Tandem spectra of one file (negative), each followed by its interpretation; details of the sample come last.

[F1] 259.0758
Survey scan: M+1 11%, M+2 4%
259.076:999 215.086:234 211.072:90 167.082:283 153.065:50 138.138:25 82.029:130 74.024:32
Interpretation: Ion formula C10H15N2O4S-; adduct and structure open. Likely class: Carboxylic acids and derivatives. Estimated probability 1.00. Retention time: 123 s. Collision energy 57.
Peaks:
  259.076 = precursor
  215.086 = C9H15N2O2S- loss of CO2
  211.072 = C9H11N2O4- loss of CH4S
  167.082 = C8H11N2O2- loss of C2H4O2S
  153.065 = C7H9N2O2-
  82.029 = C4H4NO-
  74.024 = C2H4NO2-

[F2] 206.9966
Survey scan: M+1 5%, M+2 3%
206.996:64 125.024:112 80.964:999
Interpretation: Ion formula C6H7O6S-; adduct and structure open. Estimated probability 1.00. Retention time: 124 s. Collision energy 57.
Peaks:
  206.996 = precursor
  125.024 = C6H5O3- loss of H2O3S
  80.964 = HO3S-

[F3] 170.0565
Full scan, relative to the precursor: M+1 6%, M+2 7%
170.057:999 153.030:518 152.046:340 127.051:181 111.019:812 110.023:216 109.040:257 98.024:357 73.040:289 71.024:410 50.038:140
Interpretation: Ion formula C6H8N3O3-; adduct and structure open. Likely class: Carboxylic acids and derivatives. Estimated probability 1.00. Retention time: 124 s. Collision energy 57.
Peaks:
  170.057 = precursor
  153.030 = C6H5N2O3- loss of NH3
  152.046 = C6H6N3O2- loss of H2O
  127.051 = C5H7N2O2- loss of HNCO
  111.019 = C4H3N2O2- loss of C2H5NO
  110.023 = C5H4NO2- loss of CH4N2O
  109.040 = C5H5N2O- loss of CH3NO2
  98.024 = C4H4NO2- loss of C2H4N2O
  73.040 = C2H5N2O- loss of C4H3NO2
  71.024 = C2H3N2O- loss of C4H5NO2

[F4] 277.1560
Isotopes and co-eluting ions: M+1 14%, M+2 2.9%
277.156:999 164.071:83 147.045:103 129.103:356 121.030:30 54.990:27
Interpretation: Ion formula C15H21N2O3-; adduct and structure open. Likely class: Carboxylic acids and derivatives. Estimated probability 1.00. Retention time: 124 s. Collision energy 57.
Peaks:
  277.156 = precursor
  164.071 = C9H10NO2-
  147.045 = C9H7O2-
  129.103 = C6H13N2O-

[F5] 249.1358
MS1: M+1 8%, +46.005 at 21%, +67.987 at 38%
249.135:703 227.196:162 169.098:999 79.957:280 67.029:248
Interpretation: Ion C12H17N4O2-, likely [M-H]- of C12H18N4O2; structure open. Likely class: Carboxylic acids and derivatives. Estimated probability 0.97. Retention time: 124 s. Collision energy 57.
Candidates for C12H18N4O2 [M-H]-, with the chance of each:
  Cyclo(histidyl-leucyl), CC(C)CC1NC(=O)C(Cc2cnc[nH]2)NC1=O 0.46
  3-tert-butyl-6-(1H-imidazol-5-ylmethyl)piperazine-2,5-dione, CC(C)(C)C1NC(=O)C(Cc2cnc[nH]2)NC1=O 0.08
  3-butyl-6-(1H-imidazol-5-ylmethyl)piperazine-2,5-dione, CCCCC1NC(=O)C(Cc2cnc[nH]2)NC1=O 0.04
  something else 0.42
Peaks:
  249.135 = precursor
  169.098 = C8H13N2O2- loss of C4H4N2
  67.029 = C3H3N2-

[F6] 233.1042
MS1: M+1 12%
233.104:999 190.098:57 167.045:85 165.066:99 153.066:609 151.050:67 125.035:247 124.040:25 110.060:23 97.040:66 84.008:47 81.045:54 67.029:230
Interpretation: Formula C11H14N4O2, ion [M-H]-. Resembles Cyclo(his-pro) (O=C1NC(Cc2cnc[nH]2)C(=O)N2CCCC12) but not peak for peak; possibly an isomer. Belongs to Organic acids and derivatives > Carboxylic acids and derivatives. Retention time: 126 s. Collision energy 57.
Peaks:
  233.104 = precursor
  190.098 = C10H12N3O- loss of HNCO
  165.066 = C8H9N2O2- loss of C3H4N2
  153.066 = C7H9N2O2- loss of C4H4N2
  151.050 = C7H7N2O2- loss of C4H6N2
  125.035 = C5H5N2O2-
  97.040 = C4H5N2O-
  84.008 = C3H2NO2-
  81.045 = C4H5N2-
  67.029 = C3H3N2-

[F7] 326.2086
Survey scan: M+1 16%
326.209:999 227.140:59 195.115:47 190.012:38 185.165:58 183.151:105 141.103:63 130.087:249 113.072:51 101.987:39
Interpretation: Ion C16H28N3O4-, likely [M-H]- of C16H29N3O4; structure open. Estimated probability 0.96. Retention time: 127 s. Collision energy 57.
Candidates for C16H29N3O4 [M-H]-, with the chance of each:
  Diprotin B, CC(C)CC(NC(=O)C1CCCN1C(=O)C(N)C(C)C)C(=O)O 0.07
  CCC(C)C(NC(=O)C1CCCN1C(=O)C(N)C(C)C)C(=O)O 0.05
  something else 0.88
Peaks:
  326.209 = precursor
  227.140 = C11H19N2O3- loss of C5H9NO
  185.165 = C10H21N2O-
  141.103 = C7H13N2O-
  130.087 = C6H12NO2-
  113.072 = C5H9N2O-

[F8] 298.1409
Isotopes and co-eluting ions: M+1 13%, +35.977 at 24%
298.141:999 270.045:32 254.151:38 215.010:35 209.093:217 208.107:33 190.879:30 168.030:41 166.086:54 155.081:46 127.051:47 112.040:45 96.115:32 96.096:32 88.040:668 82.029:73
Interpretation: Ion formula C13H20N3O5-; adduct and structure open. Estimated probability 1.00. Retention time: 127 s. Collision energy 57.
Peaks:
  298.141 = precursor
  209.093 = C10H13N2O3- loss of C3H7NO2
  208.107 = C10H14N3O2- loss of C3H6O3
  168.030 = C7H6NO4-
  166.086 = C9H12NO2-
  155.081 = C7H11N2O2-
  127.051 = C5H7N2O2-
  112.040 = C5H6NO2-
  88.040 = C3H6NO2-
  82.029 = C4H4NO-

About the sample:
Mass spectrometer: Thermo Q Exactive HF hybrid Orbitrap
Medium: Brain Heart Infusion
Run type: medium control
Material: bacterial growth medium
Dose: 20 µM
Sample metadata: chromatography: HILIC; ACQUITY UPLC BEH Amide (150 x 2.1mm,1.7um); sample source: bacterial growth media
Project: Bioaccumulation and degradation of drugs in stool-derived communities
